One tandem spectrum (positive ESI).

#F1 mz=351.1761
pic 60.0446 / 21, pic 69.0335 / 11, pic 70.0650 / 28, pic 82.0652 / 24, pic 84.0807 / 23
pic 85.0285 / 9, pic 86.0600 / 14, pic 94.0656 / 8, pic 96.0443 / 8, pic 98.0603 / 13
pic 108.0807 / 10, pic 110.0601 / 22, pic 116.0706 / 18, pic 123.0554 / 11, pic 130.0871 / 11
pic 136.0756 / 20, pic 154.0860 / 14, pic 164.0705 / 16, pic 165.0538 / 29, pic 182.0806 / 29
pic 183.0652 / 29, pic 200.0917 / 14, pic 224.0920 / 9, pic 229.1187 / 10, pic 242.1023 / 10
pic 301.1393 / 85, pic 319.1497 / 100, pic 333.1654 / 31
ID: Likely formula C14H26N2O8 ([M+H]+, ion C14H27N2O8+). It comes off at 1.1 min.
Fragment ions: 60.0446 C2H6NO+; 69.0335 C4H5O+; 70.0650 C4H8N+; 82.0652 C5H8N+; 84.0807 C5H10N+; 85.0285 C4H5O2+; 86.0600 C4H8NO+; 94.0656 C6H8N+; 96.0443 C5H6NO+; 98.0603 C5H8NO+; 108.0807 C7H10N+; 110.0601 C6H8NO+; 116.0706 C5H10NO2+; 123.0554 C6H7N2O+; 130.0871 C6H12NO2+; 136.0756 C8H10NO+; 154.0860 C8H12NO2+; 164.0705 C9H10NO2+; 165.0538 C9H9O3+; 182.0806 C9H12NO3+; 183.0652 C9H11O4+; 200.0917 C9H14NO4+; 224.0920 C11H14NO4+; 229.1187 C10H17N2O4+; 242.1023 C11H16NO5+; 301.1393 C13H21N2O6+; 319.1497 C13H23N2O7+; 333.1654 C14H25N2O7+

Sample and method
Species: Mus musculus
MS platform: Q Exactive
Extract: 70% methanol
Genotype: heterozygous Baat knockout
Material: feces
Title: BAAT knockout mouse metabolome
Repository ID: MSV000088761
